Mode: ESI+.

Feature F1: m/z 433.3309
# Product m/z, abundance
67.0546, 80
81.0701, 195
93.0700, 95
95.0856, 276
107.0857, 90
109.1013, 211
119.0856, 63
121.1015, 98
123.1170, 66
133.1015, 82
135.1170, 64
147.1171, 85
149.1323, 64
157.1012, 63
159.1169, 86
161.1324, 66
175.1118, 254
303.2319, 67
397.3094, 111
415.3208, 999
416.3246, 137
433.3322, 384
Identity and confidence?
Assigned ions: 415.3208 C27H43O3+, 397.3094 C27H41O2+, 175.1118 C12H15O+, 109.1013 C8H13+, 95.0856 C7H11+, 81.0701 C6H9+. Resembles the [M+H]+ spectrum of 7-Oxocholesterol (CC(C)CCCC(C)C1CCC2C3C(=O)C=C4CC(O)CCC4(C)C3CCC12C, m/z 401.3414); the precursor differs by +O2. Formula C27H44O4, [M+H]+. Likely change: two more oxygens. The scaffold is a hypothesis. Retention 5.0 min.

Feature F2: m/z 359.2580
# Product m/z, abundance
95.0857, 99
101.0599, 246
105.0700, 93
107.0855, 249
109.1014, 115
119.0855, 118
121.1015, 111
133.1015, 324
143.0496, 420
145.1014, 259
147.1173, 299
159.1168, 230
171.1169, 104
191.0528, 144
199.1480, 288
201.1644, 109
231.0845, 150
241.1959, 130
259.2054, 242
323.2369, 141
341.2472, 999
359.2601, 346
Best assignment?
Assigned ions: 341.2472 C23H33O2+, 147.1173 C11H15+, 143.0496 C10H7O+, 133.1015 C10H13+. Composition C23H35O3+; not identified further. Retention 4.9 min.

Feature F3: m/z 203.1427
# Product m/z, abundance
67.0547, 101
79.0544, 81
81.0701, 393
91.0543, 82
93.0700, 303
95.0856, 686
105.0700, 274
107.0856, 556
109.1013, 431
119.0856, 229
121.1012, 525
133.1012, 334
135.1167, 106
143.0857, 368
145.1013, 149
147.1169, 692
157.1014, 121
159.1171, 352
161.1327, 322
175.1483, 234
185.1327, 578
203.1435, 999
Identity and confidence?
Fragment formulas: 185.1327 C14H17+, 147.1169 C11H15+, 95.0856 C7H11+. Composition C14H19O+; not identified further. Retention 5.1 min.

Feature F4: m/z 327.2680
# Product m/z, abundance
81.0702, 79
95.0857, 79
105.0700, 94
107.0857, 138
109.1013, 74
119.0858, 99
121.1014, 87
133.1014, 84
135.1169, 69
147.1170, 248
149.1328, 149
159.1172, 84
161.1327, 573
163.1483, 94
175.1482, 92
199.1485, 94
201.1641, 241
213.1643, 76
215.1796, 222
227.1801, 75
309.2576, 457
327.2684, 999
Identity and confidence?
Peaks explained: 309.2576 C23H33+, 215.1796 C16H23+, 201.1641 C15H21+, 161.1327 C12H17+, 149.1328 C11H17+, 147.1170 C11H15+. Composition C23H35O+; not identified further. Retention 5.2 min.

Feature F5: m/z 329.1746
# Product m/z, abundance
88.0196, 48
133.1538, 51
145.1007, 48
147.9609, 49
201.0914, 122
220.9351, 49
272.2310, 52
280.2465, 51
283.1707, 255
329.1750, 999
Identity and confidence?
Composition C20H25O4+; not identified further. Retention 5.0 min.

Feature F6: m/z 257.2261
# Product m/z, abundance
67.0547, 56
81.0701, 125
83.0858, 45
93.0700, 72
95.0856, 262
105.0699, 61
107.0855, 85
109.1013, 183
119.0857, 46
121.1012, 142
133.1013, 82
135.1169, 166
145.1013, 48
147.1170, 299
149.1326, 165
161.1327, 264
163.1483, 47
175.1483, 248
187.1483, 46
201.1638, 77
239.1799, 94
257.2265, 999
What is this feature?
Assigned ions: 175.1483 C13H19+, 161.1327 C12H17+, 147.1170 C11H15+, 135.1169 C10H15+, 109.1013 C8H13+, 95.0856 C7H11+. Composition C19H29+; not identified further. Class: Steroids and steroid derivatives. Retention 5.1 min.
Chance of each structure: Androstane-3,17-diol, CC12CCC3C(CCC4CC(O)CCC43C)C1CCC2O as [M+H-2H2O]+, p=0.08; CC12CCCC1C1CC=C3CC(O)CCC3(C)C1CC2 as [M+H-H2O]+, p=0.08; CC12CCCC=C1CCC1C2CCC2(C)C(O)CCC12 as [M+H-H2O]+, p=0.08; none of these, p=0.76

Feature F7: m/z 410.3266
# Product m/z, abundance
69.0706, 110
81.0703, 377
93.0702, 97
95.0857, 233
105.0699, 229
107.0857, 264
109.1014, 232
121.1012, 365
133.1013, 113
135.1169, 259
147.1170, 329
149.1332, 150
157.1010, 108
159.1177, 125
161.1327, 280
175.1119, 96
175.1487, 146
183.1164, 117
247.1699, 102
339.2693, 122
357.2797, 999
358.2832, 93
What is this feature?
Peaks explained: 357.2797 C24H37O2+, 81.0703 C6H9+. Level 3: C24H40O4 | [M+NH4]+ | ChenoDeoxyCholic acid or isomer | CC(CCC(=O)O)C1CCC2C3C(O)CC4CC(O)CCC4(C)C3CCC12C Could also be Deoxycholic acid (CC(CCC(=O)O)C1CCC2C3CCC4CC(O)CCC4(C)C3CC(O)C12C). Retention 5.1 min.

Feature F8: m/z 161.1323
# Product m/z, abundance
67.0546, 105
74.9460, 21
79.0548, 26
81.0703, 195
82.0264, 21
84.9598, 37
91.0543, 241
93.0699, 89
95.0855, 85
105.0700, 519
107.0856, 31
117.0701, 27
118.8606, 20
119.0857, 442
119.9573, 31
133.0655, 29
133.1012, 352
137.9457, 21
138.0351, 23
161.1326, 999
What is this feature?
Fragments: 133.1012 C10H13+, 119.0857 C9H11+, 105.0700 C8H9+. Composition C12H17+; not identified further. Retention 5.0 min.

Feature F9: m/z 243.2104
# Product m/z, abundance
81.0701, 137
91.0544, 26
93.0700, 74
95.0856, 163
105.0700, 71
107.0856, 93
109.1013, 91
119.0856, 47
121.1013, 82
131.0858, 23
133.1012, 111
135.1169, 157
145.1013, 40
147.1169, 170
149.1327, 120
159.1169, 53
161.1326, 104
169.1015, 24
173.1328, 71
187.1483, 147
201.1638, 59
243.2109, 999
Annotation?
Main product ions: 147.1169 C11H15+, 135.1169 C10H15+, 95.0856 C7H11+. Composition C18H27+; not identified further. Retention 5.1 min.

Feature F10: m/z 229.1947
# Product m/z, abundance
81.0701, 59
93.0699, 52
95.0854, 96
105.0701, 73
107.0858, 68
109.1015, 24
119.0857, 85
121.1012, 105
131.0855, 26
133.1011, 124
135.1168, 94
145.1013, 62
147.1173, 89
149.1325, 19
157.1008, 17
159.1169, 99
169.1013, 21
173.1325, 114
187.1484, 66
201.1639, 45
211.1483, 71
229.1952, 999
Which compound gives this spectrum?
Fragments: 173.1325 C13H17+, 159.1169 C12H15+, 133.1011 C10H13+, 121.1012 C9H13+. Composition C17H25+; not identified further. Retention 5.2 min.

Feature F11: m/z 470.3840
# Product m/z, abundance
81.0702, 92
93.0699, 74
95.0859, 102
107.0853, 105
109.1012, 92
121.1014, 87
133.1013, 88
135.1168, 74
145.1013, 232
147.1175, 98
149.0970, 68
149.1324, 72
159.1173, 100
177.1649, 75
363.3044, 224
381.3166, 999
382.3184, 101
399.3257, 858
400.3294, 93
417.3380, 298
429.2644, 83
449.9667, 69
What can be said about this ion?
Peaks explained: 399.3257 C27H43O2+, 381.3166 C27H41O+. Ion C27H52NO5+, likely [M+NH4]+ of C27H48O5; structure open. Retention 5.1 min.
Chance of each structure for C27H48O5 [M+NH4]+: 5beta-Bufol, CC(CCCC(C)(O)CO)C1CCC2C3C(O)CC4CC(O)CCC4(C)C3CC(O)C12C, p=0.14; 5b-Cholestane-3a,7a,12a,24,25-pentol, CC(CCC(O)C(C)(C)O)C1CCC2C3C(O)CC4CC(O)CCC4(C)C3CC(O)C12C, p=0.08; 5b-Cholestane-3a,7a,12a,23R,25-pentol, CC(CC(O)CC(C)(C)O)C1CCC2C3C(O)CC4CC(O)CCC4(C)C3CC(O)C12C, p=0.05; 5beta-cholestane-3alpha,7alpha,12alpha,24,26-pentol, CC(CO)C(O)CCC(C)C1CCC2C3C(O)CC4CC(O)CCC4(C)C3CC(O)C12C, p=0.04; none of these, p=0.69

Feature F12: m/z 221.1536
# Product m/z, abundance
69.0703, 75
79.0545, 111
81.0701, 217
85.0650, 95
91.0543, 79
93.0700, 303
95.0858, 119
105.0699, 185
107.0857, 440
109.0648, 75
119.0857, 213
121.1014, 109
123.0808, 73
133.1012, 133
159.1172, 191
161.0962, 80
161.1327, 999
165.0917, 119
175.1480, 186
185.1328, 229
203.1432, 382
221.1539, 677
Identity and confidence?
Fragments: 203.1432 C14H19O+, 185.1328 C14H17+, 161.1327 C12H17+, 107.0857 C8H11+, 93.0700 C7H9+, 81.0701 C6H9+. Composition C14H21O2+; not identified further. Retention 5.0 min.

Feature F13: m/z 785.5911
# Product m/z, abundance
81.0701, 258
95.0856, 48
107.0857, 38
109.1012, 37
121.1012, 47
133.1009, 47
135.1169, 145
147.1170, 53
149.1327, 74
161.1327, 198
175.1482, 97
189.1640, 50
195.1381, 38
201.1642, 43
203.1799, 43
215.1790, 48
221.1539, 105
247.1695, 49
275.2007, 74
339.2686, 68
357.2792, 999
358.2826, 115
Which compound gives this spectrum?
Fragment formulas: 357.2792 C24H37O2+, 221.1539 C14H21O2+, 175.1482 C13H19+, 161.1327 C12H17+, 135.1169 C10H15+, 81.0701 C6H9+. Composition C48H81O8+; not identified further. Class: Steroids and steroid derivatives. Retention 5.1 min.
Chance of each structure for C24H40O4 [2M+H]+: Hyodeoxycholic acid, CC(CCC(=O)O)C1CCC2C3CC(O)C4CC(O)CCC4(C)C3CCC12C, p=0.30; ChenoDeoxyCholic acid, CC(CCC(=O)O)C1CCC2C3C(O)CC4CC(O)CCC4(C)C3CCC12C, p=0.12; CC(CCC(=O)O)C1CCC2C3CCC4CC(O)CCC4(C)C3C(O)CC12C, p=0.04; none of these, p=0.54

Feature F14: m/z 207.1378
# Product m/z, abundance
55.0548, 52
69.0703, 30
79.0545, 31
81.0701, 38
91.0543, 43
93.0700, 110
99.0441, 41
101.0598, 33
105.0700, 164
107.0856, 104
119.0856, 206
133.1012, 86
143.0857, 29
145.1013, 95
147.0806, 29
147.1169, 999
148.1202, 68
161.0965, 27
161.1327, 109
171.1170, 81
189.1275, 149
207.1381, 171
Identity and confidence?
Composition C13H19O2+; not identified further. Retention 5.1 min.

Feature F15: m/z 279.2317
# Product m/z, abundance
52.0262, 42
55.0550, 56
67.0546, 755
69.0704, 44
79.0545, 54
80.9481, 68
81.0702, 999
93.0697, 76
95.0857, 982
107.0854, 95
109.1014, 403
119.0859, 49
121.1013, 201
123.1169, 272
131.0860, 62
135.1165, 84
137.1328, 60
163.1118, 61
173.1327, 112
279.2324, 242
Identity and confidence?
Peaks explained: 95.0857 C7H11+, 81.0702 C6H9+. Composition C18H31O2+; not identified further. Retention 5.0 min.

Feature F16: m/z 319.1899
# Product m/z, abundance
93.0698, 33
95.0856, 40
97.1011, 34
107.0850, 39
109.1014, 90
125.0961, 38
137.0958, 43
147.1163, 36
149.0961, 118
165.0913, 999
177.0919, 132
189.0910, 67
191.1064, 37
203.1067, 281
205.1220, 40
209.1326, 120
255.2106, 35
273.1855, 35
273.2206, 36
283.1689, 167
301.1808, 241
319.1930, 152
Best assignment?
Fragment formulas: 301.1808 C19H25O3+, 203.1067 C13H15O2+, 165.0913 C10H13O2+. Composition C19H27O4+; not identified further. Retention 4.9 min.

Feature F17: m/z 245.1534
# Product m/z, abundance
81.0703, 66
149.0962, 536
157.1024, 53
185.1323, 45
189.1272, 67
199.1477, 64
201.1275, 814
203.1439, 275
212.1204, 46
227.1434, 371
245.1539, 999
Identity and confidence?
Composition C16H21O2+; not identified further. Retention 5.0 min.

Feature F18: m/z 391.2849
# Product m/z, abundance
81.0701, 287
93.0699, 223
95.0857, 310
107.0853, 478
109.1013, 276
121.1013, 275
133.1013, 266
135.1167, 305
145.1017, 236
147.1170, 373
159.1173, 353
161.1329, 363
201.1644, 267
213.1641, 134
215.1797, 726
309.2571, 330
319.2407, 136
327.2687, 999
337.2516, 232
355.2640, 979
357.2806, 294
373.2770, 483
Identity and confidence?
Fragment formulas: 355.2640 C24H35O2+, 327.2687 C23H35O+, 215.1797 C16H23+. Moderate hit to 12-Ketolithocholic acid, CC(CCC(=O)O)C1CCC2C3CCC4CC(O)CCC4(C)C3CC(=O)C12C; C24H38O4 as [M+H]+. The formula is firmer than the structure. Retention 5.1 min.

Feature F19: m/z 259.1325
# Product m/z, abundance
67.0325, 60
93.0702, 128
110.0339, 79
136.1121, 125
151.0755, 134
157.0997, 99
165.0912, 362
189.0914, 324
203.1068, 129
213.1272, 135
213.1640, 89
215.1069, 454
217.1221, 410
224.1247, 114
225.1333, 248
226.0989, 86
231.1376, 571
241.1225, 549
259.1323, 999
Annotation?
Fragment formulas: 241.1225 C16H17O2+, 231.1376 C15H19O2+, 217.1221 C14H17O2+, 215.1069 C14H15O2+. Composition C16H19O3+; not identified further. Retention 5.1 min.

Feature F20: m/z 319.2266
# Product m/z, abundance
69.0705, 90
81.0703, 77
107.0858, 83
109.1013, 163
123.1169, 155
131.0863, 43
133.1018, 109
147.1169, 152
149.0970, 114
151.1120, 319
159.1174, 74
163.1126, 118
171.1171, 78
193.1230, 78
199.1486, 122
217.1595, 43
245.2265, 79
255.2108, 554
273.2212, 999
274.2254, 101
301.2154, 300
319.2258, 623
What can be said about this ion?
Fragment formulas: 301.2154 C20H29O2+, 273.2212 C19H29O+, 255.2108 C19H27+, 151.1120 C10H15O+, 123.1169 C9H15+, 109.1013 C8H13+. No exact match. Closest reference: 7-hydroxy-1,4a-dimethyl-9-oxo-7-propan-2-yl-2,3,4,4b,5,6,10,10a-octahydrophenanthrene-1-carboxylic acid, CC(C)C1(O)C=C2C(=O)CC3C(C)(C(=O)O)CCCC3(C)C2CC1 ([M+H-H2O]+ 317.2111), shifted by +2.0157 (+H2). Ion formula C20H31O3+. Suggests two more hydrogens (a reduced form). The scaffold is a hypothesis. Retention 5.1 min.

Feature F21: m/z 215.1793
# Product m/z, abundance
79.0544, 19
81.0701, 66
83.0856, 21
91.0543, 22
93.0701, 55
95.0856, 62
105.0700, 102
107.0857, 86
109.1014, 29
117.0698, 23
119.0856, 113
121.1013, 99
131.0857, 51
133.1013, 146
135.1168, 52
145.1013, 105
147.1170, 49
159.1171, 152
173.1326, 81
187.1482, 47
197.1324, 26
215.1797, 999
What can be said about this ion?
Main product ions: 159.1171 C12H15+, 145.1013 C11H13+, 133.1013 C10H13+, 119.0856 C9H11+. Composition C16H23+; not identified further. May be an in-source fragment. Retention 5.1 min.

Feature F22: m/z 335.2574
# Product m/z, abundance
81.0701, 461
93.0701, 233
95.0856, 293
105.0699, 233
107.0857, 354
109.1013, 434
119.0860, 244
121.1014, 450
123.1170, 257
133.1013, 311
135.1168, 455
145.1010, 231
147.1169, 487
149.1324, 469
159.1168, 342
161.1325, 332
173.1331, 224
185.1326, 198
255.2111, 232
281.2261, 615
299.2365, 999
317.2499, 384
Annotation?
Level 3: C21H34O3 | [M+H]+ | 11-Keto-pregnanediol or isomer | CC(O)C1CCC2C3CCC4CC(O)CCC4(C)C3C(=O)CC12C. Retention 4.9 min.

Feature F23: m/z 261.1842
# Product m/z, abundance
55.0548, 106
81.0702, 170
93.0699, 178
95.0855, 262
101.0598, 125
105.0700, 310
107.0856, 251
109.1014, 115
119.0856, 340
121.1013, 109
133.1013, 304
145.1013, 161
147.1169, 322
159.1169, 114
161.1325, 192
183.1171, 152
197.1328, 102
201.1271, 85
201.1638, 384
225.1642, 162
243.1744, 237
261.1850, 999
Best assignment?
Assigned ions: 201.1638 C15H21+, 147.1169 C11H15+, 119.0856 C9H11+. Composition C17H25O2+; not identified further. Retention 5.1 min.

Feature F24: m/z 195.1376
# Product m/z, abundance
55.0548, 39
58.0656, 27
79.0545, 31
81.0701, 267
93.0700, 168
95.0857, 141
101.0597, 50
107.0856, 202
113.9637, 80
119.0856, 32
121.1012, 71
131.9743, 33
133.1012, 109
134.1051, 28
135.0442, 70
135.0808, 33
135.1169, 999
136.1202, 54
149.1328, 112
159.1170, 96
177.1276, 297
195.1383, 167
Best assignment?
Peaks explained: 177.1276 C12H17O+, 135.1169 C10H15+, 107.0856 C8H11+, 81.0701 C6H9+. Composition C12H19O2+; not identified further. Class: Lactones. Retention 5.1 min.

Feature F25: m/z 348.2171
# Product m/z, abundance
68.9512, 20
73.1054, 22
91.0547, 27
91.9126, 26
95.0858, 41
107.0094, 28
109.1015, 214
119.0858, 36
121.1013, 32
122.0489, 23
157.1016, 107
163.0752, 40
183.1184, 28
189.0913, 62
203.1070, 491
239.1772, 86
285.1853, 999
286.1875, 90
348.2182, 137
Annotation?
Assigned ions: 285.1853 C19H25O2+, 203.1070 C13H15O2+, 109.1015 C8H13+. Ion C20H30NO4+, likely [M+NH4]+ of C20H26O4; structure open. Retention 5.2 min.
Chance of each structure for C20H26O4 [M+NH4]+: CC(C(=O)O)c1ccc2c(c1)CCC1C(C)(C(=O)O)CCCC21C, p=0.36; none of these, p=0.64

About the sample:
Source: Rattus norvegicus
Mass spectrometer: Q Exactive
Study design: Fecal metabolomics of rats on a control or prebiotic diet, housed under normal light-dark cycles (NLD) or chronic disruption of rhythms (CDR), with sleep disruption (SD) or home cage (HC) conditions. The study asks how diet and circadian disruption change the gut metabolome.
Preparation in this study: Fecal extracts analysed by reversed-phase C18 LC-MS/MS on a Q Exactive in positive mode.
Setting: chronic disruption of rhythms
Treatment: control diet
Material: feces
Title: ONR Primary - Rat - fecal
